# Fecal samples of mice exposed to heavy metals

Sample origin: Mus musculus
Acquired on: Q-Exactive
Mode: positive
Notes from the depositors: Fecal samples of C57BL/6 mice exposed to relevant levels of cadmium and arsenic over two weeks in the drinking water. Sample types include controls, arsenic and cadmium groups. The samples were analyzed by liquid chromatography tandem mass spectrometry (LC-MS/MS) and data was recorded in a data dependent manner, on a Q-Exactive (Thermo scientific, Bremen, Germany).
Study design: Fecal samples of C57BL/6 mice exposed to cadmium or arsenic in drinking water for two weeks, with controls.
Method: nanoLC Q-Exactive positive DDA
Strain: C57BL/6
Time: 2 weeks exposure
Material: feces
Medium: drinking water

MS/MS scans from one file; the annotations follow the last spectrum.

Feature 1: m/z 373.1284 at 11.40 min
74.024 6
81.071 4 C6H9+
91.059 3
95.086 4
107.086 4
109.065 4 C7H9O+
109.102 5 C8H13+
121.102 4
137.060 100 C8H9O2+
191.071 11 C11H11O3+
203.071 6 C12H11O3+
219.066 49 C12H11O4+
285.113 6 C17H17O4+ loss of C3H4O3
295.097 4 C18H15O4+ loss of C2H6O3
309.113 8 C19H17O4+ loss of CH2O2 + H2O
327.123 62 C19H19O5+ loss of CH2O2
337.108 16 C20H17O5+ loss of 2 H2O
355.118 13 C20H19O6+ loss of H2O
Feature 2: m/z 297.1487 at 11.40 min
81.071 11 C6H9+
99.081 10 C6H11O+
109.065 10 C7H9O+
135.081 11 C9H11O+
193.085 27
211.076 34 C14H11O2+ loss of C5H10O
223.076 34 C15H11O2+ loss of C4H10O
223.097 22
223.113 20 C16H15O+ loss of C3H6O2
225.091 11 C15H13O2+ loss of C4H8O
236.066 11
237.091 100 C16H13O2+ loss of C3H8O
238.098 10
251.107 17 C17H15O2+ loss of C2H6O
251.143 15 C18H19O+ loss of CH2O2
261.128 54 C19H17O+ loss of 2 H2O
279.139 67 C19H19O2+ loss of H2O
297.147 10 C19H21O3+ precursor
Feature 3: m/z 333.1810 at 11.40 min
81.071 4
85.066 3
95.086 3
100.076 16 C5H10NO+
103.055 7 C8H7+
125.108 17 C7H13N2+
126.092 38 C7H12NO+
131.049 100 C9H7O+
131.087 3
143.118 7 C7H15N2O+
144.102 11 C7H14NO2+
159.117 3
185.129 24 C9H17N2O2+
203.140 37 C9H19N2O3+
215.144 3
273.124 3
279.211 3
297.222 9
Feature 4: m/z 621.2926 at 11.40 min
140.071 54 C7H10NO2+
146.060 11 C9H8NO+
148.076 58 C9H10NO+
164.071 26 C9H10NO2+
166.087 42 C9H12NO2+
273.160 12 C16H21N2O2+
287.140 39 C16H19N2O3+
297.124 30 C17H17N2O3+
311.140 100 C18H19N2O3+
312.147 25 C18H20N2O3+•
313.119 10 C17H17N2O4+
313.154 52 C15H23NO6+•
337.119 67 C19H17N2O4+
338.127 31 C19H18N2O4+•
339.135 75 C19H19N2O4+
452.219 89 C25H30N3O5+
462.204 50 C26H28N3O5+
478.199 21 C26H28N3O6+
Feature 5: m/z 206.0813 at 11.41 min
81.071 2
87.045 8 C4H7O2+
95.086 2
103.055 5 C8H7+
118.066 15 C8H8N+ loss of C3H4O3
125.097 4
130.066 12 C9H8N+ loss of C2H4O3
131.050 100 C9H7O+ loss of C2H5NO2
144.081 3
146.060 15 C9H8NO+ loss of C2H4O2
160.076 28 C10H10NO+ loss of CH2O2
161.097 5
170.060 6 C11H8NO+ loss of 2 H2O
171.102 3
188.035 8
188.071 34 C11H10NO2+ loss of H2O
189.113 7
206.082 19 C11H12NO3+ precursor
Feature 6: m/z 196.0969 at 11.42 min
79.055 32 C6H7+
83.050 10 C5H7O+
93.071 31 C7H9+
94.074 10
107.086 14 C8H11+ loss of C2H3NO3
119.073 16 C8H9N+•
125.060 17 C7H9O2+ loss of C3H5NO
135.117 60
136.121 38
139.076 12 C8H11O2+ loss of C2H3NO
146.032 10
146.060 26 C9H8NO+ loss of CH6O2
164.071 15 C9H10NO2+ loss of CH4O
168.102 11 C9H14NO2+ loss of CO
178.049 14
178.059 18
178.087 100 C10H12NO2+ loss of H2O
196.097 71 C10H14NO3+ precursor
Feature 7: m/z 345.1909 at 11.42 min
79.055 16 C6H7+
81.071 13 C6H9+
93.071 22 C7H9+
95.086 12 C7H11+
97.065 11 C6H9O+
107.086 12 C8H11+
123.081 10 C8H11O+
125.060 25 C7H9O2+
133.101 17 C10H13+
135.117 100 C10H15+
139.076 19 C8H11O2+
147.117 10 C11H15+
149.133 13 C11H17+
159.117 17 C12H15+
161.133 11 C12H17+
177.128 18 C12H17O+
195.138 26 C12H19O2+
269.191 15
Feature 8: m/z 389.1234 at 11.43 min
81.071 4 C6H9+
95.086 4
109.102 4 C8H13+
121.102 4
123.117 4
137.060 100 C8H9O2+
146.060 6
217.050 18 C12H9O4+
265.087 4
293.082 9 C18H13O4+ loss of C2H8O4
307.097 15 C19H15O4+ loss of CH6O4
325.108 34 C19H17O5+ loss of CH2O2 + H2O
335.092 14 C20H15O5+ loss of 3 H2O
335.222 7
343.119 5 C19H19O6+ loss of CH2O2
353.103 37 C20H17O6+ loss of 2 H2O
353.248 5
371.261 4
Feature 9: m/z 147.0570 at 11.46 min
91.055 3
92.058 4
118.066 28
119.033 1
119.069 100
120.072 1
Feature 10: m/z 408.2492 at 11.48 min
70.066 100 C4H8N+
81.071 2
99.081 1
114.067 2
116.071 2
137.060 2
146.060 3
168.139 72 C10H18NO+
196.134 43 C11H18NO2+
213.124 15 C10H17N2O3+
313.108 3
327.124 2
355.118 8
Feature 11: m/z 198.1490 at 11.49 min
69.071 7 C5H9+
93.071 5 C7H9+
95.086 4 C7H11+
97.065 4 C6H9O+
107.086 9 C8H11+ loss of C3H9NO2
109.102 5 C8H13+ loss of C3H7NO2
111.117 4 C8H15+ loss of C3H5NO2
121.102 5 C9H13+ loss of C2H7NO2
135.081 14 C9H11O+ loss of C2H9NO
135.117 9 C10H15+ loss of CH5NO2
139.076 5 C8H11O2+ loss of C3H9N
152.107 4 C9H14NO+ loss of C2H6O
152.144 12 C10H18N+ loss of CH2O2
153.128 6 C10H17O+ loss of CH3NO
163.076 4
180.139 28 C11H18NO+ loss of H2O
181.123 5 C11H17O2+ loss of NH3
198.149 100 C11H20NO2+ precursor
Feature 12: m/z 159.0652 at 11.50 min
57.034 53 C3H5O+
67.055 12 C5H7+ loss of C2H4O4
71.050 16 C4H7O+ loss of C3H4O3
71.086 25 C5H11+ loss of C2O4
81.071 100 C6H9+ loss of CH2O4
89.060 20 C4H9O2+ loss of C3H2O2
95.050 12 C6H7O+ loss of CH2O2 + H2O
95.086 51
99.045 19 C5H7O2+ loss of C2H4O2
99.081 63
113.060 22 C6H9O2+ loss of CH2O2
113.097 21
113.964 22
117.071 12
123.117 11
131.086 15
141.091 26
159.065 53 C7H11O4+ precursor

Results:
1 (373.1284): Composition C20H21O7+; not identified further.
2 (297.1487): Composition C19H21O3+; not identified further.
3 (333.1810): Ion C18H25N2O4+, likely [M+H]+ of C18H24N2O4; structure open. Likely class: Cinnamic acids and derivatives.
4 (621.2926): Ion C33H41N4O8+, likely [M+H]+ of C33H40N4O8; structure open. Likely class: Tetrapyrroles and derivatives.
5 (206.0813): Composition C11H12NO3+; not identified further.
6 (196.0969): Ion C10H14NO3+, likely [M+H]+ of C10H13NO3; structure open.
Ranked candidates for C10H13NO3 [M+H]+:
- methyl 4-(2-hydroxyethylamino)benzoate, COC(=O)c1ccc(NCCO)cc1 (0.14)
- something else (0.86)
7 (345.1909): Ion C17H29O7+, likely [M+H]+ of C17H28O7; structure open.
Ranked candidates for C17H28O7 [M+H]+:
- CCC=CCC1C(CC(=O)O)CCC1OC1OCC(O)C(O)C1O (in silico) (0.13)
- something else (0.87)
8 (389.1234): Composition C20H21O8+; not identified further.
9 (147.0570): Unknown.
10 (408.2492): Ion C21H34N3O5+, likely [M+H]+ of C21H33N3O5; structure open.
Ranked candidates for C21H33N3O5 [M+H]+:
- CC(C)CCC(=O)N1CCCC1C(=O)N1CCCC1C(=O)N1CCCC1C(=O)O (in silico) (0.20)
- something else (0.80)
11 (198.1490): Composition C11H20NO2+; not identified further.
12 (159.0652): Composition C7H11O4+; not identified further.
